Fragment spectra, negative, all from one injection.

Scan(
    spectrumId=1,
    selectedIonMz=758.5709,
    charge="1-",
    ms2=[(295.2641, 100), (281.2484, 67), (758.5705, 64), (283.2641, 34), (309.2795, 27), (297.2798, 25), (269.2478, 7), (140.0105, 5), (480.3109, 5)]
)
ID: PE 37:1, C42H82NO8P, [M-H]-; phosphatidylethanolamine by its class-specific fragments. Retention 11.7 min. Energy setting: 25.
Peak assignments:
m/z 269.2478 C17H33O2-
m/z 281.2484 C18H33O2-
m/z 283.2641 C18H35O2-
m/z 295.2641 C19H35O2-
m/z 297.2798 C19H37O2-
m/z 309.2795 C20H37O2-
m/z 758.5705 C42H81NO8P- (precursor)

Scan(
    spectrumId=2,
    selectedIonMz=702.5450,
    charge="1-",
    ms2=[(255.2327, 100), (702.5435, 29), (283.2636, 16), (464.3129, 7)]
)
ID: Ion formula C39H77NO7P-; adduct and structure open. Likely class: Glycerophospholipids. (p = 0.99). Retention 11.8 min. Energy setting: 25.
Peak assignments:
m/z 255.2327 C16H31O2-
m/z 283.2636 C18H35O2-
m/z 464.3129 C23H47NO6P-
m/z 702.5435 C39H77NO7P- (precursor)

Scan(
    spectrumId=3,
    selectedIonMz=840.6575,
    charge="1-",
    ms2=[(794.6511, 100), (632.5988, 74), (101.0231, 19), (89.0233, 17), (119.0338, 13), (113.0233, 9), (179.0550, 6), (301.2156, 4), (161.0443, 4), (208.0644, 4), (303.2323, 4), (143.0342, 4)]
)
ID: Ion formula C48H90NO10-; adduct and structure open. (p = 1.00). Retention 11.8 min. Energy setting: 25.
Peak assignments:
m/z 179.0550 C6H11O6-
m/z 632.5988 C41H78NO3-
m/z 794.6511 C47H88NO8- (CH2O2 lost)

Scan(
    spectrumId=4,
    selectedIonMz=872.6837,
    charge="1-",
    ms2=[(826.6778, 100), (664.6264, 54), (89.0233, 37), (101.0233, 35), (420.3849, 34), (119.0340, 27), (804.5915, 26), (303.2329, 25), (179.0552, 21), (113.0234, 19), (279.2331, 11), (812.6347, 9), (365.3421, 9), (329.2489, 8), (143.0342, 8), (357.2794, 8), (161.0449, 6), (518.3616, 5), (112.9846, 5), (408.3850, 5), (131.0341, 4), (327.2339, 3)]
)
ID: Ion formula C49H94NO11-; adduct and structure open. (p = 0.92). Retention 11.8 min. Energy setting: 25.
Peak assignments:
m/z 113.0234 C5H5O3-
m/z 119.0340 C4H7O4-
m/z 131.0341 C5H7O4-
m/z 143.0342 C6H7O4-
m/z 161.0449 C6H9O5-
m/z 179.0552 C6H11O6-
m/z 279.2331 C18H31O2-
m/z 303.2329 C20H31O2-
m/z 329.2489 C22H33O2-
m/z 357.2794 C24H37O2-
m/z 365.3421 C24H45O2-
m/z 408.3850 C26H50NO2-
m/z 420.3849 C27H50NO2-
m/z 826.6778 C48H92NO9- (CH2O2 lost)

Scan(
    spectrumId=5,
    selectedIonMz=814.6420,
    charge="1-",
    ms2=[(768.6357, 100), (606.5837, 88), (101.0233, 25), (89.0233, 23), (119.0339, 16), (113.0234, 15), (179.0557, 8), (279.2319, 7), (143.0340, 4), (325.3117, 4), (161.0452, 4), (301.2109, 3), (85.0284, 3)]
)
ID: Ion formula C46H88NO10-; adduct and structure open. (p = 1.00). Retention 11.8 min. Energy setting: 25.
Peak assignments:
m/z 113.0234 C5H5O3-
m/z 119.0339 C4H7O4-
m/z 143.0340 C6H7O4-
m/z 179.0557 C6H11O6-
m/z 279.2319 C18H31O2-
m/z 325.3117 C21H41O2-
m/z 606.5837 C39H76NO3-
m/z 768.6357 C45H86NO8- (CH2O2 lost)

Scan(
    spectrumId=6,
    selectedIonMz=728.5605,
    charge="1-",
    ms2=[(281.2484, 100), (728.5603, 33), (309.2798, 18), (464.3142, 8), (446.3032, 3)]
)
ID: Ion formula C41H79NO7P-; adduct and structure open. Likely class: Glycerophospholipids. (p = 1.00). Retention 11.8 min. Energy setting: 25.
Peak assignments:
m/z 281.2484 C18H33O2-
m/z 309.2798 C20H37O2-
m/z 464.3142 C23H47NO6P-
m/z 728.5603 C41H79NO7P- (precursor)

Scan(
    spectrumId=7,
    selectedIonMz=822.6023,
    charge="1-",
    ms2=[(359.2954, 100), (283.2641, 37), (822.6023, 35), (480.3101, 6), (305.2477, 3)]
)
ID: phosphatidylethanolamine; PE 18:0_24:4; C47H86NO8P; [M-H]-. Retention 11.8 min. Energy setting: 25.
Peak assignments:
m/z 283.2641 C18H35O2-
m/z 359.2954 C24H39O2-
m/z 480.3101 C23H47NO7P-
m/z 822.6023 C47H85NO8P- (precursor)

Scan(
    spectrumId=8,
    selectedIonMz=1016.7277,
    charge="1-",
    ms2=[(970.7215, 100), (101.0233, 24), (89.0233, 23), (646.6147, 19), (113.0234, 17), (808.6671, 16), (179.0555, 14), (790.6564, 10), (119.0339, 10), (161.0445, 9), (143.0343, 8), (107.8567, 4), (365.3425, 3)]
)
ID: Ion formula C55H102NO15-; adduct and structure open. (p = 0.98). Retention 11.8 min. Energy setting: 25.
Peak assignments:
m/z 101.0233 C4H5O3-
m/z 113.0234 C5H5O3-
m/z 119.0339 C4H7O4-
m/z 143.0343 C6H7O4-
m/z 161.0445 C6H9O5-
m/z 179.0555 C6H11O6-
m/z 646.6147 C42H80NO3-
m/z 790.6564 C48H88NO7-
m/z 808.6671 C48H90NO8-
m/z 970.7215 C54H100NO13- (CH2O2 lost)

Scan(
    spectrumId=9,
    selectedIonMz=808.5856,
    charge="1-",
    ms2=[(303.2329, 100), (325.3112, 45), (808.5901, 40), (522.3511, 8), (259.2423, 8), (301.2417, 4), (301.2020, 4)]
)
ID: [M-H]- of PE 20:4_21:0, C46H84NO8P (rule-based lipid annotation). Retention 11.8 min. Energy setting: 25.
Peak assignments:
m/z 259.2423 C19H31-
m/z 301.2020 C16H29O5-
m/z 303.2329 C20H31O2-
m/z 325.3112 C21H41O2-
m/z 808.5901 C46H83NO8P- (precursor)

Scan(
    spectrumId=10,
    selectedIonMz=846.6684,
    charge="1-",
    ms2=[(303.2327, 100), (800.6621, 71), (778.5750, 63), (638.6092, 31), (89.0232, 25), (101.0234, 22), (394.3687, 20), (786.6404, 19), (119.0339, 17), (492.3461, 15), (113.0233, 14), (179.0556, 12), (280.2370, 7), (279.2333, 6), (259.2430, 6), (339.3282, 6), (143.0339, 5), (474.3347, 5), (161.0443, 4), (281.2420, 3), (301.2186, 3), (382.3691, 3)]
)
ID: Ion formula C47H92NO11-; adduct and structure open. Likely class: Fatty Acyls. (p = 0.98). Retention 11.8 min. Energy setting: 25.
Peak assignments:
m/z 101.0234 C4H5O3-
m/z 113.0233 C5H5O3-
m/z 119.0339 C4H7O4-
m/z 143.0339 C6H7O4-
m/z 179.0556 C6H11O6-
m/z 259.2430 C19H31-
m/z 279.2333 C18H31O2-
m/z 303.2327 C20H31O2-
m/z 394.3687 C25H48NO2-
m/z 638.6092 C40H80NO4-
m/z 800.6621 C46H90NO9- (CH2O2 lost)

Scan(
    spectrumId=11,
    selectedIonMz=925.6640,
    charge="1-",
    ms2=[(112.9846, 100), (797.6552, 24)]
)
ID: Ion formula C49H95N2NaO10P-; adduct and structure open. This ion alone may not settle the call. (p = 0.98). Retention 11.8 min. Energy setting: 25.
Peak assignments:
m/z 112.9846 C2H2NaO4-
m/z 797.6552 C46H90N2O6P-

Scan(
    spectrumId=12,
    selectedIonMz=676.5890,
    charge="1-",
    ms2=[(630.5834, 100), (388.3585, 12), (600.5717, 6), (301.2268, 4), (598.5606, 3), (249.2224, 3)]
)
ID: Ion formula C42H78NO5-; adduct and structure open. Likely class: Sphingolipids. (p = 1.00). Retention 11.9 min. Energy setting: 25.
Peak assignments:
m/z 388.3585 C26H46NO-
m/z 600.5717 C40H74NO2- (C2H4O3 lost)
m/z 630.5834 C41H76NO3- (CH2O2 lost)

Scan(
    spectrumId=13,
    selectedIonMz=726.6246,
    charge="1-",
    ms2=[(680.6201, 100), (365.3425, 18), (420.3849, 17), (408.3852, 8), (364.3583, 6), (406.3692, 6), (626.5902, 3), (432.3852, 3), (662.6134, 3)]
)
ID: Ion formula C43H84NO7-; adduct and structure open. Likely class: Sphingolipids. (p = 1.00). Retention 11.9 min. Energy setting: 25.
Peak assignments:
m/z 364.3583 C24H46NO-
m/z 365.3425 C24H45O2-
m/z 406.3692 C26H48NO2-
m/z 408.3852 C26H50NO2-
m/z 420.3849 C27H50NO2-
m/z 680.6201 C42H82NO5- (CH2O2 lost)

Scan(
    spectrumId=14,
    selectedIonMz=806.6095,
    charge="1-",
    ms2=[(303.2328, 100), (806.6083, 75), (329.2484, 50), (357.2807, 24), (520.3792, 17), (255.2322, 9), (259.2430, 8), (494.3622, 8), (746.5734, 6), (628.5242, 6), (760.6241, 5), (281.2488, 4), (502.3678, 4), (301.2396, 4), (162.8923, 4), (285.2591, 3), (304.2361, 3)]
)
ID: Likely formula C47H86NO7P ([M-H]-, ion C47H85NO7P-). Likely class: Glycerophospholipids. (p = 0.94). Retention 12.0 min. Energy setting: 25.
Peak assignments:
m/z 255.2322 C16H31O2-
m/z 259.2430 C19H31-
m/z 281.2488 C18H33O2-
m/z 303.2328 C20H31O2-
m/z 329.2484 C22H33O2-
m/z 494.3622 C25H53NO6P-
m/z 806.6083 C47H85NO7P- (precursor)

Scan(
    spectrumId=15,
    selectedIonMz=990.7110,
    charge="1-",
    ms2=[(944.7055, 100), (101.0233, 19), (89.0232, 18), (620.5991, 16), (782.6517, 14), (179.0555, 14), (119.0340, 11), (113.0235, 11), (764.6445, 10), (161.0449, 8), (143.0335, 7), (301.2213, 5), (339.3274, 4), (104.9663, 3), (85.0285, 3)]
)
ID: Ion formula C53H100NO15-; adduct and structure open. (p = 0.97). Retention 12.0 min. Energy setting: 25.
Peak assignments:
m/z 113.0235 C5H5O3-
m/z 119.0340 C4H7O4-
m/z 161.0449 C6H9O5-
m/z 179.0555 C6H11O6-
m/z 620.5991 C40H78NO3-
m/z 782.6517 C46H88NO8-
m/z 944.7055 C52H98NO13- (CH2O2 lost)

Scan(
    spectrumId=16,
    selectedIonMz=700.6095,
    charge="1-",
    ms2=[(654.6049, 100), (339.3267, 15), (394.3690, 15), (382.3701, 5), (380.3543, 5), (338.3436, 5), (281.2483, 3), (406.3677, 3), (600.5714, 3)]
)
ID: Ion formula C41H82NO7-; adduct and structure open. (p = 1.00). Retention 12.0 min. Energy setting: 25.
Peak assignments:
m/z 339.3267 C22H43O2-
m/z 394.3690 C25H48NO2-
m/z 654.6049 C40H80NO5- (CH2O2 lost)

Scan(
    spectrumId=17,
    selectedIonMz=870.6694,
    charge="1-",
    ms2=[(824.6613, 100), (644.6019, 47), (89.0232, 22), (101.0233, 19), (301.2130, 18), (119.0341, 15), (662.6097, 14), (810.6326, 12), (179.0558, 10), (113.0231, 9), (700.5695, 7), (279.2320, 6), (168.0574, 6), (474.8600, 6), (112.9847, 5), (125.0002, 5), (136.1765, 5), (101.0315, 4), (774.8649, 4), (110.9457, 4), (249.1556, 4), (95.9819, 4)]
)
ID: Ion formula C49H92NO11-; adduct and structure open. (p = 1.00). Retention 12.0 min. Energy setting: 25.
Peak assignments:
m/z 119.0341 C4H7O4-
m/z 179.0558 C6H11O6-
m/z 279.2320 C18H31O2-
m/z 662.6097 C42H80NO4-
m/z 824.6613 C48H90NO9- (CH2O2 lost)

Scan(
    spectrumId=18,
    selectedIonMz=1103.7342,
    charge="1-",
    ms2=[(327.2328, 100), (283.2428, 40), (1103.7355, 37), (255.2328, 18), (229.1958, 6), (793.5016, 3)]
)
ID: Likely formula C66H105O11P ([M-H]-, ion C66H104O11P-). Likely class: Glycerophospholipids. (p = 0.96). Retention 12.0 min. Energy setting: 25.
Ranked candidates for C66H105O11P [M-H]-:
CCC=CCC=CCC=CCC=CCC=CCC=CCCC(=O)OCC(COP(=O)(O)OCC(CO)OC(=O)CCCCCCCCCCCCCCC)OC(=O)CCC=CCC=CCC=CCC=CCC=CCC=CCC, p=0.42
CCC=CCC=CCC=CCC=CCC=CCC=CCCC(=O)OC(CO)COP(=O)(O)OCC(COC(=O)CCCCCCCCCCCCCCC)OC(=O)CCC=CCC=CCC=CCC=CCC=CCC=CCC, p=0.19
CCC=CCC=CCC=CCC=CCC=CCC=CCCC(=O)OCC(COP(=O)(O)OCC(CO)OC(=O)CCCCCCCC=CCC=CCC=CCC)OC(=O)CCCCCCCCCC=CCC=CCC=CCC, p=0.10
CCC=CCC=CCC=CCC=CCC=CCC=CCCC(=O)OC(COC(=O)CCCC=CCC=CCC=CCC=CCC=CCC)COP(=O)(O)OCC(CO)OC(=O)CCCCCCCC=CCCCCCCCC, p=0.04
CCC=CCC=CCC=CCC=CCC=CCC=CCCC(=O)OC(COC(=O)CCCCCCCC=CCCCCCCCC)COP(=O)(O)OCC(CO)OC(=O)CCCC=CCC=CCC=CCC=CCC=CCC, p=0.03
none of these, p=0.22
Peak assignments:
m/z 229.1958 C17H25-
m/z 255.2328 C16H31O2-
m/z 283.2428 C21H31-
m/z 327.2328 C22H31O2-
m/z 1103.7355 C66H104O11P- (precursor)

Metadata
Source: Mus musculus
Acquired on: Thermo Q Exactive Plus Orbitrap
Run details: treatment: 24 h fasting, no NAC; method: negative mode, reversed phase C18; material: liver; genotype: wild type; chromatography: Reversed phase; ACQUITY UPLC CSH C18 (100 x 2.1mm,1.7um)
Title: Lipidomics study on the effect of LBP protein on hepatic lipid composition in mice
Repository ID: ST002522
